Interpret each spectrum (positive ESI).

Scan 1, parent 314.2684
- vs (over 70%): 296.258 [C18H34NO2+]
- m (10 to 30%): 57.070 [C4H9+], 69.070 [C5H9+], 81.070 [C6H9+], 95.085 [C7H11+], 268.263 [C17H34NO+], 314.270 [C18H36NO3+ precursor]
- w (up to 10%): 71.086 [C5H11+], 83.086 [C6H11+], 85.101 [C6H13+], 97.101 [C7H13+], 184.132 [C10H18NO2+], 254.248 [C16H32NO+], 296.292
Likely formula C18H35NO3 ([M+H]+, ion C18H36NO3+). Observed at 2.7 min.

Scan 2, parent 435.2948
- vs (over 70%): 89.060 [C4H9O2+], 155.070 [C8H11O3+]
- s (30 to 70%): 145.122 [C8H17O2+ (*CCOCCOCCCC)], 163.133 [C8H19O3+ (*OCCOCCOCCCC)]
- m (10 to 30%): 57.070 [C4H9+ (*CCCC)], 101.096 [C6H13O+ (*CCOCCCC)], 107.070 [C4H11O3+], 111.044 [C6H7O2+], 157.086 [C8H13O3+], 173.081 [C8H13O4+], 217.107 [C10H17O5+], 317.196 [C16H29O6+ (*CCOC(=O)CCCCC(=O)OCCOCCOCCCC)]
- w (up to 10%): 55.055 [C4H7+], 255.159
Putatively Bis[2-(2-butoxyethoxy)ethyl] hexandioate (C22H42O8, [M+H]+): CCCCOCCOCCOC(=O)CCCCC(=O)OCCOCCOCCCC. Observed at 2.5 min.

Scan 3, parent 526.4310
- vs (over 70%): 89.060
- s (30 to 70%): 133.086
- m (10 to 30%): 177.112, 327.201 [C14H31O8+]
- w (up to 10%): 57.070 [C4H9+], 71.086 [C5H11+], 85.101 [C6H13+]
Likely formula C27H56O8 ([M+NH4]+, ion C27H60NO8+). Likely class: Organooxygen compounds. Observed at 2.7 min.
Structure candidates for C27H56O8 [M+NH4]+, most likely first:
  CCCCCCCCCCCCCOCCOCCOCCOCCOCCOCCOCCO (0.19)
  CCCCCCCCCCCC(C)OCCOCCOCCOCCOCCOCCOCCO (in silico) (0.10)
  other (0.71)

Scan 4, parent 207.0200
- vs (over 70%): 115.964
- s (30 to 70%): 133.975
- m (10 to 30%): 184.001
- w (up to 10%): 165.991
Unassigned. Observed at 4.9 min.

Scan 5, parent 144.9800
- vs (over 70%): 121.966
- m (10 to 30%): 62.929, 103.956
Unassigned. Observed at 3.4 min.

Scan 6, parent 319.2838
- vs (over 70%): 89.060
- s (30 to 70%): 57.070 [C4H9+], 71.086 [C5H11+]
- m (10 to 30%): 85.101 [C6H13+], 95.086, 133.086, 151.096 [C6H15O4+]
- w (up to 10%): 81.070, 83.086, 107.070 [C4H11O3+]
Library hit: Triethylene Glycol Monododecyl Ether; C18H38O4; [M+H]+; CCCCCCCCCCCCOCCOCCOCCO. Chain, branch and double-bond positions are not determined. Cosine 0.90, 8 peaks. Observed at 2.7 min.

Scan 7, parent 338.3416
- vs (over 70%): 338.343 [C22H44NO+ precursor]
- s (30 to 70%): 57.070 [C4H9+], 69.070 [C5H9+], 83.086 [C6H11+], 95.086 [C7H11+], 97.101 [C7H13+], 303.305 [C22H39+]
- m (10 to 30%): 71.086 [C5H11+], 81.070 [C6H9+], 109.101 [C8H13+], 111.117 [C8H15+], 121.101 [C9H13+], 135.117 [C10H15+], 321.315 [C22H41O+]
C22H43NO, seen as [M+H]+: FA 22:1 amide. (fatty acid amide). Observed at 3.2 min.

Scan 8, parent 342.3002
- vs (over 70%): 324.289 [C20H38NO2+]
- s (30 to 70%): 296.294 [C19H38NO+]
- m (10 to 30%): 325.292
- w (up to 10%): 57.070 [C4H9+], 69.070 [C5H9+], 71.086 [C5H11+], 81.070 [C6H9+], 83.086 [C6H11+], 86.060 [C4H8NO+], 95.085 [C7H11+], 342.298 [C20H40NO3+ precursor]
Likely formula C20H39NO3 ([M+H]+, ion C20H40NO3+). Likely class: Fatty Acyls. Observed at 2.7 min.

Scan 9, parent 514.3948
- vs (over 70%): 89.060 [C4H9O2+]
- s (30 to 70%): 71.086 [C5H11+], 133.086 [C6H13O3+]
- m (10 to 30%): 57.070 [C4H9+], 85.101 [C6H13+], 177.112 [C8H17O4+]
- w (up to 10%): 73.065 [C4H9O+], 117.091 [C6H13O2+]
Likely formula C25H52O9 ([M+NH4]+, ion C25H56NO9+). Likely class: Organooxygen compounds. Observed at 2.5 min.
Structure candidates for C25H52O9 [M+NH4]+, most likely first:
  CCCCCCCCCOCCOCCOCCOCCOCCOCCOCCOCCO (0.46)
  CC(C)CCCCCCOCCOCCOCCOCCOCCOCCOCCOCCO (in silico) (0.03)
  other (0.51)

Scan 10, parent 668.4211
- vs (over 70%): 155.070 [C8H11O3+]
- s (30 to 70%): 89.060 [C4H9O2+]
- m (10 to 30%): 111.044 [C6H7O2+], 145.122 [C8H17O2+], 163.133 [C8H19O3+], 173.081 [C8H13O4+], 217.107 [C10H17O5+], 317.196 [C16H29O6+], 433.207
- w (up to 10%): 57.070 [C4H9+], 101.096 [C6H13O+], 107.070 [C4H11O3+], 157.086 [C8H13O3+], 489.269
Likely formula C32H58O13 ([M+NH4]+, ion C32H62NO13+). Likely class: Carboxylic acids and derivatives. Observed at 2.6 min.
Structure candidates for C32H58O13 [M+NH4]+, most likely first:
  CCCCOCCOCCOC(=O)CCCCC(=O)OCCOCCOC(=O)CCCCC(=O)OCCOCCOCCCC (in silico) (0.20)
  other (0.80)

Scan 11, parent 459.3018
- vs (over 70%): 235.052 [C12H12O3P+], 347.177 [C20H28O3P+]
- s (30 to 70%): 57.070 [C4H9+], 291.114 [C16H20O3P+]
- m (10 to 30%): 348.182
- w (up to 10%): 236.055, 403.240 [C24H36O3P+]
Likely formula C28H43O3P ([M+H]+, ion C28H44O3P+). Likely class: Benzene and substituted derivatives. Observed at 3.0 min.
Structure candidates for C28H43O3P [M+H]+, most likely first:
  bis(2,4-ditert-butylphenyl) hydrogen phosphite, CC(C)(C)c1ccc(OP(O)Oc2ccc(C(C)(C)C)cc2C(C)(C)C)c(C(C)(C)C)c1 (0.30)
  bis(3,5-ditert-butylphenyl) hydrogen phosphite, CC(C)(C)c1cc(OP(O)Oc2cc(C(C)(C)C)cc(C(C)(C)C)c2)cc(C(C)(C)C)c1 (0.03)
  bis(3,4-ditert-butylphenyl) hydrogen phosphite, CC(C)(C)c1ccc(OP(O)Oc2ccc(C(C)(C)C)c(C(C)(C)C)c2)cc1C(C)(C)C (0.03)
  other (0.64)

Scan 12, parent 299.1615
- vs (over 70%): 57.070 [C4H9+], 199.073 [C6H16O5P+]
- s (30 to 70%): 55.055 [C4H7+], 83.086 [C6H11+], 101.096 [C6H13O+], 282.279, 299.162 [C12H28O6P+ precursor]
- m (10 to 30%): 69.070, 71.086, 81.070, 95.086, 98.984 [H4O4P+], 109.101, 143.010 [C2H8O5P+]
Level 3: C12H27O6P | [M+H]+ | Bis(2-butoxyethyl) hydrogen phosphate or isomer | CCCCOCCOP(=O)(O)OCCOCCCC. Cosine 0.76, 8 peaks. Observed at 2.6 min.

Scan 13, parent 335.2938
- vs (over 70%): 81.070 [C6H9+], 95.086 [C7H11+], 109.101 [C8H13+], 335.297 [C22H39O2+ precursor]
- s (30 to 70%): 67.055 [C5H7+], 69.070 [C5H9+], 83.086 [C6H11+], 123.117 [C9H15+]
- m (10 to 30%): 57.070 [C4H9+], 89.060, 97.101 [C7H13+], 121.101 [C9H13+], 135.117 [C10H15+], 319.298
Composition C22H39O2+; not identified further. Likely class: Fatty Acyls. Observed at 2.7 min.

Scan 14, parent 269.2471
- vs (over 70%): 109.101 [C8H13+], 123.117 [C9H15+]
- s (30 to 70%): 69.070 [C5H9+], 83.086 [C6H11+], 95.086 [C7H11+], 137.133 [C10H17+]
- m (10 to 30%): 81.070 [C6H9+], 111.117 [C8H15+], 121.101 [C9H13+], 127.112 [C8H15O+], 135.117 [C10H15+], 149.133, 163.148, 191.179 [C14H23+]
Level 3: related to FA 16:1, with +CH2 (+14.0157 Da). That gives C17H32O2 ([M+H]+). Probably one more CH2 (methylated form or homolog); the site is not known. The link is tentative. Observed at 2.6 min.

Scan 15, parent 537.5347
- vs (over 70%): 282.279 [C18H36NO+]
- m (10 to 30%): 281.295 [C18H37N2+], 299.306 [C18H39N2O+]
- w (up to 10%): 283.283, 317.707, 448.965, 516.828
Likely formula C34H68N2O2 ([M+H]+, ion C34H69N2O2+). Likely class: Fatty Acyls. Observed at 5.2 min.
Structure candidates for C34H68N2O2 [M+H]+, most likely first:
  N-[2-(hexadecanoylamino)ethyl]hexadecanamide, CCCCCCCCCCCCCCCC(=O)NCCNC(=O)CCCCCCCCCCCCCCC (0.58)
  other (0.42)

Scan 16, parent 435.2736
- vs (over 70%): 193.013 [C9H5O5+]
- s (30 to 70%): 305.138 [C17H21O5+]
- m (10 to 30%): 71.086 [C5H11+]
- w (up to 10%): 57.070 [C4H9+], 89.060, 155.070 [C8H11O3+]
Likely formula C25H38O6 ([M+H]+, ion C25H39O6+). Likely class: Benzene and substituted derivatives. Observed at 3.8 min.
Structure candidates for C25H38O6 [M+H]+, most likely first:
  2,5-bis(2-ethylhexoxycarbonyl)benzoic acid, CCCCC(CC)COC(=O)c1ccc(C(=O)OCC(CC)CCCC)c(C(=O)O)c1 (0.10)
  2,4-Di-(2-ethylhexyl) trimellitate, CCCCC(CC)COC(=O)c1ccc(C(=O)O)c(C(=O)OCC(CC)CCCC)c1 (0.06)
  3,4-bis(2-ethylhexoxycarbonyl)benzoic acid, CCCCC(CC)COC(=O)c1ccc(C(=O)O)cc1C(=O)OCC(CC)CCCC (0.06)
  2,5-bis(octoxycarbonyl)benzoic acid, CCCCCCCCOC(=O)c1ccc(C(=O)OCCCCCCCC)c(C(=O)O)c1 (0.04)
  other (0.74)

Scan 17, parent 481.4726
- vs (over 70%): 226.217 [C14H28NO+], 282.278 [C18H36NO+]
- s (30 to 70%): 243.245 [C14H31N2O+]
- m (10 to 30%): 225.233 [C14H29N2+], 281.295 [C18H37N2+]
- w (up to 10%): 73.053, 73.942, 95.127, 167.804, 299.307 [C18H39N2O+], 379.401
Likely formula C30H60N2O2 ([M+H]+, ion C30H61N2O2+). Observed at 3.5 min.
Structure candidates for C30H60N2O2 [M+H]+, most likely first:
  CCCCCCCCCCCCCCCC(=O)NCCNC(=O)CCCCCCCCCCC (in silico) (0.18)
  other (0.82)

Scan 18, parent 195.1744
- vs (over 70%): 139.112 [C9H15O+]
- s (30 to 70%): 113.964, 131.974, 195.174 [C13H23O+ precursor]
- m (10 to 30%): 57.070 [C4H9+], 72.937
- w (up to 10%): 130.966, 140.115, 148.977
Likely formula C13H22O ([M+H]+, ion C13H23O+). Observed at 2.5 min.

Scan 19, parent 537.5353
- vs (over 70%): 282.279 [C18H36NO+]
- m (10 to 30%): 281.295 [C18H37N2+], 299.306 [C18H39N2O+]
- w (up to 10%): 283.282
Likely formula C34H68N2O2 ([M+H]+, ion C34H69N2O2+). Likely class: Fatty Acyls. Observed at 4.7 min.
Structure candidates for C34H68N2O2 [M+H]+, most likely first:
  N-[2-(hexadecanoylamino)ethyl]hexadecanamide, CCCCCCCCCCCCCCCC(=O)NCCNC(=O)CCCCCCCCCCCCCCC (0.59)
  other (0.41)

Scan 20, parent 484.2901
- vs (over 70%): 177.091 [C11H13O2+]
- m (10 to 30%): 89.060 [C4H9O2+], 105.033 [C7H5O+]
- w (up to 10%): 57.070 [C4H9+], 87.044 [C4H7O2+], 155.070 [C8H11O3+], 178.095, 349.166
Likely formula C25H38O8 ([M+NH4]+, ion C25H42NO8+). Likely class: Benzene and substituted derivatives. Observed at 2.6 min.

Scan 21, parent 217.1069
- vs (over 70%): 155.070 [C8H11O3+]
- s (30 to 70%): 111.044 [C6H7O2+], 173.081 [C8H13O4+], 217.107 [C10H17O5+ precursor]
- m (10 to 30%): 83.049 [C5H7O+], 101.060 [C5H9O2+], 129.055 [C6H9O3+]
- w (up to 10%): 55.055 [C4H7+], 89.060 [C4H9O2+], 127.076 [C7H11O2+], 133.101, 153.937, 167.056, 199.097 [C10H15O4+]
Composition C10H17O5+; not identified further. Observed at 2.5 min.

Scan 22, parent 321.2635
- vs (over 70%): 89.060
- s (30 to 70%): 71.086 [C5H11+], 133.086, 299.061
- m (10 to 30%): 57.070 [C4H9+], 85.101 [C6H13+], 195.123 [C8H19O5+]
- w (up to 10%): 69.045, 69.070 [C5H9+], 95.086 [C7H11+], 107.070 [C4H11O3+], 109.101 [C8H13+], 177.112, 281.051
Likely formula C17H36O5 ([M+H]+, ion C17H37O5+). Likely class: Organooxygen compounds. Observed at 2.5 min.
Structure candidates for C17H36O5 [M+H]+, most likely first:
  2-[2-[2-(2-nonoxyethoxy)ethoxy]ethoxy]ethanol, CCCCCCCCCOCCOCCOCCOCCO (0.30)
  2-[2-[2-[2-(7-methyloctoxy)ethoxy]ethoxy]ethoxy]ethanol, CC(C)CCCCCCOCCOCCOCCOCCO (0.04)
  other (0.66)

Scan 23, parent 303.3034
- vs (over 70%): 303.304 [C22H39+ precursor]
- s (30 to 70%): 81.070 [C6H9+], 95.085 [C7H11+], 121.101 [C9H13+], 135.117 [C10H15+], 149.132 [C11H17+]
- m (10 to 30%): 67.055 [C5H7+], 93.070 [C7H9+], 107.085 [C8H11+], 163.148 [C12H19+]
- w (up to 10%): 63.997
Composition C22H39+; not identified further. Observed at 3.1 min.
Structure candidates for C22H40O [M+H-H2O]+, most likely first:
  2-ethyl-3-[(2Z,5Z)-octadeca-2,5-dienyl]oxirane, CCCCCCCCCCCCC=CCC=CCC1OC1CC (0.05)
  CCC=CCC=CCC=CC(O)CCCCCCCCCCC (in silico) (0.03)
  2-dodecyl-3-[(2Z,5Z)-octa-2,5-dienyl]oxirane, CCC=CCC=CCC1OC1CCCCCCCCCCCC (0.03)
  other (0.89)

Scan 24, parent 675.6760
- vs (over 70%): 338.342 [C22H44NO+]
- s (30 to 70%): 69.070 [C5H9+], 83.086 [C6H11+], 97.101 [C7H13+]
- m (10 to 30%): 57.070 [C4H9+], 71.086 [C5H11+], 81.070 [C6H9+], 95.086 [C7H11+], 109.101 [C8H13+], 111.117 [C8H15+], 135.117 [C10H15+], 149.133 [C11H17+], 303.305 [C22H39+], 321.315 [C22H41O+]
Composition C44H87N2O2+; not identified further. Likely class: Fatty Acyls. Observed at 3.1 min.

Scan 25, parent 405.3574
- vs (over 70%): 89.060
- s (30 to 70%): 57.070 [C4H9+], 71.086 [C5H11+], 87.044 [C4H7O2+]
- m (10 to 30%): 85.101 [C6H13+], 133.086, 195.123 [C8H19O5+]
- w (up to 10%): 59.050 [C3H7O+], 64.083, 69.070 [C5H9+], 81.070 [C6H9+], 97.101 [C7H13+], 177.111, 298.326
Likely formula C23H48O5 ([M+H]+, ion C23H49O5+). Likely class: Organooxygen compounds. Observed at 2.9 min.
Structure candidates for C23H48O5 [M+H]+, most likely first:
  2-[2-[2-(2-pentadecoxyethoxy)ethoxy]ethoxy]ethanol, CCCCCCCCCCCCCCCOCCOCCOCCOCCO (0.30)
  CC(C)CCCC(C)CCCC(C)CCOCCOCCOCCOCCO (0.04)
  other (0.66)

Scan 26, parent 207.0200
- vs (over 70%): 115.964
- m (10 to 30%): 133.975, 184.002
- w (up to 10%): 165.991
No annotation. Observed at 4.4 min.

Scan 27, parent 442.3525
- vs (over 70%): 71.086 [C5H11+], 91.054 [C7H7+]
- s (30 to 70%): 57.070 [C4H9+]
- m (10 to 30%): 59.050 [C3H7O+], 83.086 [C6H11+], 123.116 [C9H15+]
- w (up to 10%): 69.070 [C5H9+], 73.938, 82.949, 87.044 [C4H7O2+], 97.101 [C7H13+], 109.101 [C8H13+], 304.152
Tentative composition C25H48NO5+. Observed at 2.8 min.

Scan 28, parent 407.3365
- vs (over 70%): 89.060
- s (30 to 70%): 57.070 [C4H9+], 71.086 [C5H11+], 133.086
- m (10 to 30%): 85.101 [C6H13+], 87.044 [C4H7O2+], 149.024, 195.122 [C8H19O5+]
- w (up to 10%): 69.070 [C5H9+], 73.029, 95.085, 97.101 [C7H13+], 265.220, 381.996
C22H46O6, [M+H]+: Laureth-5 or an isomer (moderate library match). CCCCCCCCCCCCOCCOCCOCCOCCOCCO Chain, branch and double-bond positions are not determined. (Organic oxygen compounds / Organooxygen compounds). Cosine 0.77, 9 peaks. Observed at 2.7 min.

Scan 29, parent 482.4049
- vs (over 70%): 89.060
- s (30 to 70%): 57.070 [C4H9+], 71.086 [C5H11+], 85.101 [C6H13+], 133.086
- m (10 to 30%): 177.112, 283.174 [C12H27O7+], 465.379 [C25H53O7+]
- w (up to 10%): 59.049 [C3H7O+], 73.065 [C4H9O+], 99.117 [C7H15+], 117.091 [C6H13O2+], 273.243
Likely formula C25H52O7 ([M+NH4]+, ion C25H56NO7+). Likely class: Organooxygen compounds. Observed at 2.7 min.
Structure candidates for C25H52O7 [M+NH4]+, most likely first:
  CCCCCCCCCCCCCOCCOCCOCCOCCOCCOCCO (0.30)
  CC(C)CCCCCCCCCCOCCOCCOCCOCCOCCOCCO (0.11)
  other (0.59)

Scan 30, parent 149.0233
- vs (over 70%): 149.023 [C8H5O3+ precursor]
- m (10 to 30%): 121.028 [C7H5O2+]
- w (up to 10%): 56.917, 65.039 [C5H5+], 105.034 [C7H5O+], 115.976, 138.042
Composition C8H5O3+; not identified further. Observed at 3.1 min.

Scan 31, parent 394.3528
- vs (over 70%): 89.060, 195.123 [C8H19O5+]
- s (30 to 70%): 133.086
- m (10 to 30%): 57.070 [C4H9+], 71.086 [C5H11+], 85.101 [C6H13+]
- w (up to 10%): 81.070 [C6H9+], 83.086 [C6H11+], 95.085 [C7H11+], 107.070 [C4H11O3+], 151.097 [C6H15O4+], 177.112, 196.126, 377.326 [C21H45O5+]
Likely formula C21H44O5 ([M+NH4]+, ion C21H48NO5+). Likely class: Organooxygen compounds. Observed at 2.7 min.
Structure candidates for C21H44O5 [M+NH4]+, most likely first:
  2-[2-[2-(2-tridecoxyethoxy)ethoxy]ethoxy]ethanol, CCCCCCCCCCCCCOCCOCCOCCOCCO (0.30)
  2-[2-[2-[2-(11-methyldodecoxy)ethoxy]ethoxy]ethoxy]ethanol, CC(C)CCCCCCCCCCOCCOCCOCCOCCO (0.05)
  other (0.65)

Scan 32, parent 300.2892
- vs (over 70%): 62.060 [C2H8NO+]
- s (30 to 70%): 282.278 [C18H36NO+], 300.290 [C18H38NO2+ precursor]
- m (10 to 30%): 57.070 [C4H9+], 81.070 [C6H9+]
- w (up to 10%): 71.086 [C5H11+], 83.086 [C6H11+], 91.950, 200.107, 272.296 [C17H38NO+]
Lipid: NAE 16:0 (C18H37NO2, [M+H]+). Observed at 2.7 min.

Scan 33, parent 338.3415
- vs (over 70%): 57.070 [C4H9+], 69.070 [C5H9+], 83.086 [C6H11+], 97.101 [C7H13+], 338.341 [C22H44NO+ precursor]
- s (30 to 70%): 71.086 [C5H11+], 81.070 [C6H9+], 85.101 [C6H13+], 89.060, 95.086 [C7H11+], 109.101 [C8H13+], 111.117 [C8H15+], 121.101 [C9H13+], 135.116 [C10H15+]
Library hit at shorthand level: FA 22:1 amide | C22H43NO | [M+H]+. Compound class: fatty acid amide. Observed at 2.5 min.

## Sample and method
Mass spectrometer: Q Exactive
Run type: blank
Method: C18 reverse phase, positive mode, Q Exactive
Title: ONR Primary - Rat - plasma
MassIVE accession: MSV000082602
